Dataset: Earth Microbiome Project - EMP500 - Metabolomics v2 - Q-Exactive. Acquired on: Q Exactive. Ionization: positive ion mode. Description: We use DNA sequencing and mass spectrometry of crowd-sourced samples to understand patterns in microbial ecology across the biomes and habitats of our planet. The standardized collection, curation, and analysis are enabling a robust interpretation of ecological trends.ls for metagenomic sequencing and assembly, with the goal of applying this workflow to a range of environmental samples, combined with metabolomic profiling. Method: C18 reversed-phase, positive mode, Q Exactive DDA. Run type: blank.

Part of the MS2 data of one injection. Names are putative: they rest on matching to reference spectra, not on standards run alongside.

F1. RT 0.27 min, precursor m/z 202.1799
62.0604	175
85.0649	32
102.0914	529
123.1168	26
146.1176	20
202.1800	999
4-Hydroxy-1-(2-hydroxyethyl)-2,2,6,6-tetramethylpiperidine, C11H23NO2, [M+H]+, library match (level 2). SMILES N1(CCO)C(C)(C)CC(O)CC1(C)C.
Annotated peaks: m/z 202.1800 C11H24NO2+ (precursor); m/z 146.1176 C7H16NO2+ (loss of C4H8); m/z 123.1168 C9H15+ (loss of C2H9NO2); m/z 102.0914 C5H12NO+; m/z 85.0649 C5H9O+; m/z 62.0604 C2H8NO+

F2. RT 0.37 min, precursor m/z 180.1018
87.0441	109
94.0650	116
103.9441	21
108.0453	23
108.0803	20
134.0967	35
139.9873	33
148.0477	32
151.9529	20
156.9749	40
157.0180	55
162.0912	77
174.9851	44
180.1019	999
The ion is C10H14NO2+. Estimated probability 1.00.
Annotated peaks: m/z 180.1019 C10H14NO2+ (precursor); m/z 162.0912 C10H12NO+ (loss of H2O); m/z 134.0967 C9H12N+ (loss of CH2O2); m/z 108.0803 C7H10N+ (loss of C3H4O2); m/z 108.0453 C6H6NO+ (loss of C4H8O); m/z 94.0650 C6H8N+ (loss of C4H6O2); m/z 87.0441 C4H7O2+ (loss of C6H7N)

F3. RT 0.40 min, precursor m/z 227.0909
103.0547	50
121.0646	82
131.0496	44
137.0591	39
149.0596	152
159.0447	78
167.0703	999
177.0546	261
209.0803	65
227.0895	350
C11H15O5+; most likely C11H14O5 as [M+H]+. No structure assigned. Estimated probability 0.98.
Annotated peaks: m/z 227.0895 C11H15O5+ (precursor); m/z 209.0803 C11H13O4+ (loss of H2O); m/z 177.0546 C10H9O3+ (loss of CH6O2); m/z 167.0703 C9H11O3+ (loss of C2H4O2); m/z 159.0447 C10H7O2+ (loss of CH8O3); m/z 149.0596 C9H9O2+ (loss of C2H6O3); m/z 131.0496 C9H7O+ (loss of C2H8O4); m/z 121.0646 C8H9O+; m/z 103.0547 C8H7+

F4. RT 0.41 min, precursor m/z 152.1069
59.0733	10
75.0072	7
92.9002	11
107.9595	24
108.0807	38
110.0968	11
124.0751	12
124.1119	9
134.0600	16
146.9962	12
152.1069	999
The ion is C9H14NO+. Estimated probability 0.93.
Annotated peaks: m/z 152.1069 C9H14NO+ (precursor); m/z 124.1119 C8H14N+ (loss of CO); m/z 124.0751 C7H10NO+ (loss of C2H4); m/z 110.0968 C7H12N+ (loss of C2H2O); m/z 108.0807 C7H10N+ (loss of C2H4O)
Candidates for C9H15NO2 [M+H-H2O]+, with the chance of each: 2-(2,3,5,6,7,8-hexahydro-1H-pyrrolizin-1-yl)acetic acid, O=C(O)CC1CCN2CCCC12 0.21; not listed 0.79

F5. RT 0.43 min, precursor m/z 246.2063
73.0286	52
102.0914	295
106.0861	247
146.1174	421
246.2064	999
The ion is C13H28NO3+. Estimated probability 1.00.
Annotated peaks: m/z 246.2064 C13H28NO3+ (precursor); m/z 146.1174 C7H16NO2+; m/z 106.0861 C4H12NO2+; m/z 102.0914 C5H12NO+; m/z 73.0286 C3H5O2+

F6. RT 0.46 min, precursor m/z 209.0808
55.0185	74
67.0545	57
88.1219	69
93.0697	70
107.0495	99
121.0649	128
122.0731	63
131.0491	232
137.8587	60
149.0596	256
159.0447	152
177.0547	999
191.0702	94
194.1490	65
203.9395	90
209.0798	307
The ion is C11H13O4+. Estimated probability 1.00.
Annotated peaks: m/z 209.0798 C11H13O4+ (precursor); m/z 191.0702 C11H11O3+ (loss of H2O); m/z 177.0547 C10H9O3+ (loss of CH4O); m/z 159.0447 C10H7O2+ (loss of CH6O2); m/z 149.0596 C9H9O2+ (loss of C2H4O2); m/z 131.0491 C9H7O+ (loss of C2H6O3); m/z 121.0649 C8H9O+ (loss of C3H4O3); m/z 107.0495 C7H7O+; m/z 93.0697 C7H9+; m/z 67.0545 C5H7+; m/z 55.0185 C3H3O+

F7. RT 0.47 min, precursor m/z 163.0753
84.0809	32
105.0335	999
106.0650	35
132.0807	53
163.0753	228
C10H11O2+; most likely C10H10O2 as [M+H]+. No structure assigned. Estimated probability 0.97.
Annotated peaks: m/z 163.0753 C10H11O2+ (precursor); m/z 105.0335 C7H5O+ (loss of C3H6O)
Candidates for C10H10O2 [M+H]+, with the chance of each: Benzoylacetone, CC(=O)CC(=O)c1ccccc1 0.30; Allyl benzoate, C=CCOC(=O)c1ccccc1 0.19; 1-(7-methoxycyclohepta-1,3,4,6-tetraen-1-yl)ethanone, COC1=CC=C=CC=C1C(C)=O 0.11; not listed 0.40

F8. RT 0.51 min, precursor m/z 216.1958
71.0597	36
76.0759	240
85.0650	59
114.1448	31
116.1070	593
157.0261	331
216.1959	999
C12H26NO2+; most likely C12H25NO2 as [M+H]+. No structure assigned. Estimated probability 0.96.
Annotated peaks: m/z 216.1959 C12H26NO2+ (precursor); m/z 116.1070 C6H14NO+; m/z 85.0650 C5H9O+; m/z 76.0759 C3H10NO+
Candidates for C12H25NO2 [M+H]+, with the chance of each: 1-(2-hydroxypropyl)-2,2,6,6-tetramethylpiperidin-4-ol, CC(O)CN1C(C)(C)CC(O)CC1(C)C 0.46; 1-(2-methoxyethyl)-2,2,6,6-tetramethylpiperidin-4-ol, COCCN1C(C)(C)CC(O)CC1(C)C 0.04; 1-(3-hydroxypropyl)-2,2,6,6-tetramethylpiperidin-4-ol, CC1(C)CC(O)CC(C)(C)N1CCCO (in silico) 0.04; 2,2,6,6-tetramethyl-1-propan-2-yloxypiperidin-4-ol, CC(C)ON1C(C)(C)CC(O)CC1(C)C 0.03; not listed 0.43

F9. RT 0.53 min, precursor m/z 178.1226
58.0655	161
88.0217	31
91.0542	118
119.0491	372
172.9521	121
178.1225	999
The ion is C11H16NO+. Estimated probability 1.00.
Annotated peaks: m/z 178.1225 C11H16NO+ (precursor); m/z 119.0491 C8H7O+ (loss of C3H9N); m/z 91.0542 C7H7+ (loss of C4H9NO); m/z 58.0655 C3H8N+
Candidates for C11H16NO [M]+, with the chance of each: (3-formylphenyl)methyl-trimethylazanium, C[N+](C)(C)Cc1cccc(C=O)c1 0.34; (2-formylphenyl)methyl-trimethylazanium, C[N+](C)(C)Cc1ccccc1C=O 0.27; trimethyl(phenacyl)azanium, C[N+](C)(C)CC(=O)c1ccccc1 0.16; (4-formylphenyl)methyl-trimethylazanium, C[N+](C)(C)Cc1ccc(C=O)cc1 0.04; not listed 0.19

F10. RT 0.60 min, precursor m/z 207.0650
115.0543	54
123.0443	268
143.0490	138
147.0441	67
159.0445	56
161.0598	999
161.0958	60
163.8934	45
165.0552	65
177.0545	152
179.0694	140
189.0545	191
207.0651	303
C11H11O4+; most likely C11H10O4 as [M+H]+. No structure assigned. Estimated probability 0.78.
Annotated peaks: m/z 207.0651 C11H11O4+ (precursor); m/z 189.0545 C11H9O3+ (loss of H2O); m/z 179.0694 C10H11O3+ (loss of CO); m/z 177.0545 C10H9O3+ (loss of CH2O); m/z 165.0552 C9H9O3+ (loss of C2H2O); m/z 161.0598 C10H9O2+ (loss of CH2O2); m/z 159.0445 C10H7O2+ (loss of CH4O2); m/z 147.0441 C9H7O2+ (loss of C2H4O2); m/z 143.0490 C10H7O+ (loss of CH2O2 + H2O); m/z 123.0443 C7H7O2+ (loss of C4H4O2); m/z 115.0543 C9H7+ (loss of C2H4O4)

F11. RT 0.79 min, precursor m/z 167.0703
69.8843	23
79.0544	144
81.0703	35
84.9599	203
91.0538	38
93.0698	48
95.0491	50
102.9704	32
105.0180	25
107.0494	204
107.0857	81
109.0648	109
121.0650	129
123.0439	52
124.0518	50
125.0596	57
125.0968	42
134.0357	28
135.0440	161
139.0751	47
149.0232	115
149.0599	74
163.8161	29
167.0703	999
The ion is C9H11O3+. Estimated probability 1.00.
Annotated peaks: m/z 167.0703 C9H11O3+ (precursor); m/z 149.0599 C9H9O2+ (loss of H2O); m/z 139.0751 C8H11O2+ (loss of CO); m/z 135.0440 C8H7O2+ (loss of CH4O); m/z 134.0357 C8H6O2+•; m/z 125.0596 C7H9O2+ (loss of C2H2O); m/z 124.0518 C7H8O2+•; m/z 123.0439 C7H7O2+ (loss of C2H4O); m/z 121.0650 C8H9O+ (loss of CH2O2); m/z 109.0648 C7H9O+ (loss of C2H2O2); m/z 107.0494 C7H7O+ (loss of C2H4O2); m/z 95.0491 C6H7O+ (loss of C3H4O2); m/z 93.0698 C7H9+ (loss of C2H2O3); m/z 91.0538 C7H7+ (loss of C2H4O3); m/z 81.0703 C6H9+ (loss of C3H2O3); m/z 79.0544 C6H7+ (loss of C3H4O3)

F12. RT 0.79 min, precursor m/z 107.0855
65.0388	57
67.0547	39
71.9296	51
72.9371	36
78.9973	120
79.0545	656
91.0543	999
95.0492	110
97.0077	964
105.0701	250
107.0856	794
The ion is C8H11+. Estimated probability 1.00.
Annotated peaks: m/z 107.0856 C8H11+ (precursor); m/z 91.0543 C7H7+ (loss of CH4); m/z 79.0545 C6H7+ (loss of C2H4); m/z 65.0388 C5H5+ (loss of C3H6)
Candidates for C8H12O [M+H-H2O]+, with the chance of each: 2,5-dimethylcyclohexa-2,4-dien-1-ol, CC1=CC=C(C)C(O)C1 0.07; 1,5-dimethylcyclohexa-2,4-dien-1-ol, CC1=CC=CC(C)(O)C1 0.06; 1,4-dimethylcyclohexa-2,4-dien-1-ol, CC1=CCC(C)(O)C=C1 0.05; not listed 0.82

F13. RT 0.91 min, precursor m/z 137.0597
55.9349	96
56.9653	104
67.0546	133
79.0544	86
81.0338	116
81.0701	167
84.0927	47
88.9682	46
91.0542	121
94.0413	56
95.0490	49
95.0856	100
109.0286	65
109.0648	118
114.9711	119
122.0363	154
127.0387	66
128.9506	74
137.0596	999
The ion is C8H9O2+. Estimated probability 1.00.
Annotated peaks: m/z 137.0596 C8H9O2+ (precursor); m/z 122.0363 C7H6O2+•; m/z 109.0648 C7H9O+ (loss of CO); m/z 109.0286 C6H5O2+ (loss of C2H4); m/z 95.0490 C6H7O+ (loss of C2H2O); m/z 94.0413 C6H6O+•; m/z 91.0542 C7H7+ (loss of CH2O2); m/z 81.0701 C6H9+ (loss of C2O2); m/z 81.0338 C5H5O+ (loss of C3H4O); m/z 79.0544 C6H7+ (loss of C2H2O2); m/z 67.0546 C5H7+ (loss of C3H2O2)

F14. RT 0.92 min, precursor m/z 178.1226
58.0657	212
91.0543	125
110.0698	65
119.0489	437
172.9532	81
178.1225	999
The ion is C11H16NO+. Estimated probability 1.00.
Annotated peaks: m/z 178.1225 C11H16NO+ (precursor); m/z 119.0489 C8H7O+ (loss of C3H9N); m/z 91.0543 C7H7+ (loss of C4H9NO); m/z 58.0657 C3H8N+
Candidates for C11H16NO [M]+, with the chance of each: (3-formylphenyl)methyl-trimethylazanium, C[N+](C)(C)Cc1cccc(C=O)c1 0.34; (2-formylphenyl)methyl-trimethylazanium, C[N+](C)(C)Cc1ccccc1C=O 0.27; trimethyl(phenacyl)azanium, C[N+](C)(C)CC(=O)c1ccccc1 0.16; (4-formylphenyl)methyl-trimethylazanium, C[N+](C)(C)Cc1ccc(C=O)cc1 0.04; not listed 0.19

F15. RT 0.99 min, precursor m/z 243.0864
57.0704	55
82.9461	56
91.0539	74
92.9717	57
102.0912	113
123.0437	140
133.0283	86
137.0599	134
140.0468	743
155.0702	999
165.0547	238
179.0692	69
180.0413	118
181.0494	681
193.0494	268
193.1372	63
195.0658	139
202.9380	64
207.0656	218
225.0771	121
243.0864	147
C11H15O6+; most likely C11H14O6 as [M+H]+. No structure assigned. Class: Organooxygen compounds. Estimated probability 0.97.
Annotated peaks: m/z 243.0864 C11H15O6+ (precursor); m/z 207.0656 C11H11O4+ (loss of 2 H2O); m/z 195.0658 C10H11O4+ (loss of CH4O2); m/z 193.0494 C10H9O4+ (loss of CH6O2); m/z 181.0494 C9H9O4+ (loss of C2H6O2); m/z 180.0413 C9H8O4+•; m/z 165.0547 C9H9O3+ (loss of C2H6O3); m/z 155.0702 C8H11O3+ (loss of C3H4O3); m/z 140.0468 C7H8O3+•; m/z 137.0599 C8H9O2+; m/z 133.0283 C8H5O2+; m/z 123.0437 C7H7O2+; m/z 91.0539 C7H7+; m/z 57.0704 C4H9+
Candidates for C11H14O6 [M+H]+, with the chance of each: 2,3-dihydroxy-1-(4-hydroxy-3,5-dimethoxyphenyl)propan-1-one, COc1cc(C(=O)C(O)CO)cc(OC)c1O 0.48; methyl 2-hydroxy-2-(4-hydroxy-3,5-dimethoxyphenyl)acetate, COC(=O)C(O)c1cc(OC)c(O)c(OC)c1 0.04; not listed 0.48

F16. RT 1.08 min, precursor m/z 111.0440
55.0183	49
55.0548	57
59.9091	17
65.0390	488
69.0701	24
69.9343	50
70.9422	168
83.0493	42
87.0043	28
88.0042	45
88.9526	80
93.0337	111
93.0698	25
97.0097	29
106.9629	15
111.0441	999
C6H7O2+; most likely C6H6O2 as [M+H]+. No structure assigned. Estimated probability 0.94.
Annotated peaks: m/z 111.0441 C6H7O2+ (precursor); m/z 93.0337 C6H5O+ (loss of H2O); m/z 83.0493 C5H7O+ (loss of CO); m/z 65.0390 C5H5+ (loss of CH2O2); m/z 55.0548 C4H7+ (loss of C2O2); m/z 55.0183 C3H3O+ (loss of C3H4O)
Candidates for C6H6O2 [M+H]+, with the chance of each: Catechol, Oc1ccccc1O 0.21; Resorcinol, Oc1cccc(O)c1 0.06; 2-methylidenecyclopentane-1,3-dione, C=C1C(=O)CCC1=O 0.04; 2-Cyclohexene-1,4-dione, O=C1C=CC(=O)CC1 0.03; not listed 0.66

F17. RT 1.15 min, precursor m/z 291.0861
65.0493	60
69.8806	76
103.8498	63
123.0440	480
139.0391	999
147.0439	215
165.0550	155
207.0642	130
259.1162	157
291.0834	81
Neutral formula C15H14O6 ([M+H]+); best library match epicatechin, SMILES Oc1cc(O)c2c(c1)OC(c1ccc(O)c(O)c1)C(O)C2. Alternative with the same formula: 3`,4,4`,5,7-Pentahydroxyflavan (Oc1cc(O)c2c(c1)OC(c1ccc(O)c(O)c1)CC2O). Compound class: Phenylpropanoids and polyketides / Flavonoids.
Annotated peaks: m/z 291.0834 C15H15O6+ (precursor); m/z 207.0642 C11H11O4+ (loss of C4H4O2); m/z 165.0550 C9H9O3+; m/z 147.0439 C9H7O2+; m/z 139.0391 C7H7O3+; m/z 123.0440 C7H7O2+

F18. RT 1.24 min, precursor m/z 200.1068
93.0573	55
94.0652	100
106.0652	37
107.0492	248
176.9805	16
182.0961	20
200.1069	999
C13H14NO+; most likely C13H13NO as [M+H]+. No structure assigned. Estimated probability 0.99.
Annotated peaks: m/z 200.1069 C13H14NO+ (precursor); m/z 182.0961 C13H12N+ (loss of H2O); m/z 107.0492 C7H7O+ (loss of C6H7N); m/z 106.0652 C7H8N+ (loss of C6H6O); m/z 94.0652 C6H8N+; m/z 93.0573 C6H7N+•
